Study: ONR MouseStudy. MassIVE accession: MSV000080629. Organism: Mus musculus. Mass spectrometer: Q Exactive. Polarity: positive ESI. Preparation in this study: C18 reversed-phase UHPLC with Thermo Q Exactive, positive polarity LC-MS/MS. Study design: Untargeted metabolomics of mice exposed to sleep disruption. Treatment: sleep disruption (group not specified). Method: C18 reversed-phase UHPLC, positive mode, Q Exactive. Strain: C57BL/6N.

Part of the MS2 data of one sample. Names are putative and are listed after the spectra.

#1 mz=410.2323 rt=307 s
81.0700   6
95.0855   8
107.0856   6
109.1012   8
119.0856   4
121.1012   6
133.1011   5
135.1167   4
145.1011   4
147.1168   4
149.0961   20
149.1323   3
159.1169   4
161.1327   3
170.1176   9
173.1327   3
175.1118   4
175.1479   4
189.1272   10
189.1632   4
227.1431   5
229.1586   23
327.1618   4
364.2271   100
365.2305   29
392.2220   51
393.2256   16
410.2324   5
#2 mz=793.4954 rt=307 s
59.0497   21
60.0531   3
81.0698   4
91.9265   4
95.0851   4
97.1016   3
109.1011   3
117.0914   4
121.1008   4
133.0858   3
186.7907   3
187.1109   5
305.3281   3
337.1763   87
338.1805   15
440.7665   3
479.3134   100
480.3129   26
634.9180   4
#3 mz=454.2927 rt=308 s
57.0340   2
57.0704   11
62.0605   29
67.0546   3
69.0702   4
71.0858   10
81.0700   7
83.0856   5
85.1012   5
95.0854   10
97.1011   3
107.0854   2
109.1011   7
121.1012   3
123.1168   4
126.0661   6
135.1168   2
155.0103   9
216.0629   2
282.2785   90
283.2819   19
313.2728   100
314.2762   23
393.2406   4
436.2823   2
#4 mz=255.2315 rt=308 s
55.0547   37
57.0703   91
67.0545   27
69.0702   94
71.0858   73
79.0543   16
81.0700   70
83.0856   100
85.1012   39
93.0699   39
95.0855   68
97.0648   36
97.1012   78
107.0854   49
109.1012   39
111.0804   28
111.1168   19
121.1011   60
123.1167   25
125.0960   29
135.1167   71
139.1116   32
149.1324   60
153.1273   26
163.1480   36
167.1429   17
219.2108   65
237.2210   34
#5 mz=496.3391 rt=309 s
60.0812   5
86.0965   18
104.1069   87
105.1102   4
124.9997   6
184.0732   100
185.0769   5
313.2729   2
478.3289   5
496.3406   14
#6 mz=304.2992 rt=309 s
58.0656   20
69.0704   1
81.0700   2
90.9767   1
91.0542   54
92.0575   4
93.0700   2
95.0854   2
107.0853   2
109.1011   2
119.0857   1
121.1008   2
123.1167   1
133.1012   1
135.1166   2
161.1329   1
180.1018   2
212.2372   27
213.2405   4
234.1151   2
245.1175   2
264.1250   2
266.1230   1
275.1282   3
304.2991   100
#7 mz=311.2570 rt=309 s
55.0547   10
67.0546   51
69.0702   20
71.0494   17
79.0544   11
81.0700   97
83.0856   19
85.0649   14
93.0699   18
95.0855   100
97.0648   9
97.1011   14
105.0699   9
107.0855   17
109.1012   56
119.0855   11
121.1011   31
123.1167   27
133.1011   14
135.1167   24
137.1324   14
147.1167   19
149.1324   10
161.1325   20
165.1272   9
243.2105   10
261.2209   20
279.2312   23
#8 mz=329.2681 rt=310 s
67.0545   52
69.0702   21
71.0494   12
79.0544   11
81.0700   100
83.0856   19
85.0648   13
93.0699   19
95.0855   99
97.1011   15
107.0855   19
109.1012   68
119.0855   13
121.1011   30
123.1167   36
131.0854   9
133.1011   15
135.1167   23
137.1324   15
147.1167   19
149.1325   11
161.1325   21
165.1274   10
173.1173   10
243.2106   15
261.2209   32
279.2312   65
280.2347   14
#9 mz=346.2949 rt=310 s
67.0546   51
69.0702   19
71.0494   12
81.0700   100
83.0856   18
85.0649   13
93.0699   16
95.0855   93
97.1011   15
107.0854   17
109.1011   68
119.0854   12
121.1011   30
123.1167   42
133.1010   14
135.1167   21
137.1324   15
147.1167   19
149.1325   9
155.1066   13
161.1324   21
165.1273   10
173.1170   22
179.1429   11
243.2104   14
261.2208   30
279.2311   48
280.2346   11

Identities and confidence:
1 (410.2323): Ion formula probably C25H32NO4+.
Peak formulas, by exact mass: 410.2324 precursor | 392.2220 C25H30NO3+ | 364.2271 C24H30NO2+ | 229.1586 C16H21O+ | 227.1431 C16H19O+ | 189.1272 C13H17O+ | 175.1479 C13H19+ | 175.1118 C12H15O+ | 170.1176 C9H16NO2+ | 149.0961 C10H13O+ | 133.1011 C10H13+ | 121.1012 C9H13+ | 119.0856 C9H11+ | 109.1012 C8H13+ | 107.0856 C8H11+ | 95.0855 C7H11+ | 81.0700 C6H9+
2 (793.4954): Unknown.
3 (454.2927): lysophosphatidylethanolamine; LPE 16:0; C21H44NO7P; [M+H]+. The spectrum gives chain length, not branching or attachment site.
Peak formulas, by exact mass: 393.2406 C19H38O6P+ | 313.2728 C19H37O3+ | 282.2785 C18H36NO+ | 155.0103 C3H8O5P+ | 109.1011 C8H13+ | 95.0854 C7H11+ | 85.1012 C6H13+ | 83.0856 C6H11+ | 81.0700 C6H9+ | 71.0858 C5H11+ | 69.0702 C5H9+ | 62.0605 C2H8NO+ | 57.0704 C4H9+
4 (255.2315): Ion formula C16H31O2+; adduct and structure open. Class: Fatty Acyls.
Peak formulas, by exact mass: 237.2210 C16H29O+ | 219.2108 C16H27+ | 167.1429 C11H19O+ | 153.1273 C10H17O+ | 139.1116 C9H15O+ | 135.1167 C10H15+ | 125.0960 C8H13O+ | 123.1167 C9H15+ | 121.1011 C9H13+ | 111.1168 C8H15+ | 111.0804 C7H11O+ | 109.1012 C8H13+ | 107.0854 C8H11+ | 97.1012 C7H13+ | 97.0648 C6H9O+ | 95.0855 C7H11+ | 93.0699 C7H9+ | 85.1012 C6H13+ | 83.0856 C6H11+ | 81.0700 C6H9+ | 79.0543 C6H7+ | 71.0858 C5H11+ | 69.0702 C5H9+ | 67.0545 C5H7+ | 57.0703 C4H9+ | 55.0547 C4H7+
5 (496.3391): Level 3: LPC 16:0 | C24H50NO7P | [M+H]+. The spectrum gives chain length, not branching or attachment site.
Peak formulas, by exact mass: 496.3406 precursor | 478.3289 C24H49NO6P+ | 184.0732 C5H15NO4P+ | 124.9997 C2H6O4P+ | 104.1069 C5H14NO+ | 86.0965 C5H12N+ | 60.0812 C3H10N+
6 (304.2992): [M]+ of C21H38N: Benzododecinium, CCCCCCCCCCCC[N+](C)(C)Cc1ccccc1, or an isomer much like it. Class: Benzene and substituted derivatives.
Peak formulas, by exact mass: 304.2991 precursor | 212.2372 C14H30N+ | 135.1166 C10H15+ | 109.1011 C8H13+ | 91.0542 C7H7+ | 58.0656 C3H8N+
Structure candidates for C21H38N [M]+, most likely first: Benzododecinium, CCCCCCCCCCCC[N+](C)(C)Cc1ccccc1, p=0.92 | none of these, p=0.08
7 (311.2570): Ion formula C19H35O3+; adduct and structure open. Class: Fatty Acyls.
Peak formulas, by exact mass: 279.2312 C18H31O2+ | 261.2209 C18H29O+ | 243.2105 C18H27+ | 165.1272 C11H17O+ | 161.1325 C12H17+ | 149.1324 C11H17+ | 147.1167 C11H15+ | 137.1324 C10H17+ | 135.1167 C10H15+ | 133.1011 C10H13+ | 123.1167 C9H15+ | 121.1011 C9H13+ | 119.0855 C9H11+ | 109.1012 C8H13+ | 107.0855 C8H11+ | 105.0699 C8H9+ | 97.1011 C7H13+ | 97.0648 C6H9O+ | 95.0855 C7H11+ | 93.0699 C7H9+ | 85.0649 C5H9O+ | 83.0856 C6H11+ | 81.0700 C6H9+ | 79.0544 C6H7+ | 71.0494 C4H7O+ | 69.0702 C5H9+ | 67.0546 C5H7+ | 55.0547 C4H7+
8 (329.2681): Ion C19H37O4+, likely [M+H]+ of C19H36O4; structure open.
Peak formulas, by exact mass: 279.2312 C18H31O2+ | 261.2209 C18H29O+ | 243.2106 C18H27+ | 173.1173 C9H17O3+ | 165.1274 C11H17O+ | 161.1325 C12H17+ | 149.1325 C11H17+ | 147.1167 C11H15+ | 137.1324 C10H17+ | 135.1167 C10H15+ | 133.1011 C10H13+ | 131.0854 C10H11+ | 123.1167 C9H15+ | 121.1011 C9H13+ | 119.0855 C9H11+ | 109.1012 C8H13+ | 107.0855 C8H11+ | 97.1011 C7H13+ | 95.0855 C7H11+ | 93.0699 C7H9+ | 85.0648 C5H9O+ | 83.0856 C6H11+ | 81.0700 C6H9+ | 79.0544 C6H7+ | 71.0494 C4H7O+ | 69.0702 C5H9+ | 67.0545 C5H7+
9 (346.2949): Ion C19H40NO4+, likely [M+NH4]+ of C19H36O4; structure open.
Peak formulas, by exact mass: 279.2311 C18H31O2+ | 261.2208 C18H29O+ | 243.2104 C18H27+ | 179.1429 C12H19O+ | 173.1170 C9H17O3+ | 165.1273 C11H17O+ | 161.1324 C12H17+ | 155.1066 C9H15O2+ | 149.1325 C11H17+ | 147.1167 C11H15+ | 137.1324 C10H17+ | 135.1167 C10H15+ | 133.1010 C10H13+ | 123.1167 C9H15+ | 121.1011 C9H13+ | 119.0854 C9H11+ | 109.1011 C8H13+ | 107.0854 C8H11+ | 97.1011 C7H13+ | 95.0855 C7H11+ | 93.0699 C7H9+ | 85.0649 C5H9O+ | 83.0856 C6H11+ | 81.0700 C6H9+ | 71.0494 C4H7O+ | 69.0702 C5H9+ | 67.0546 C5H7+
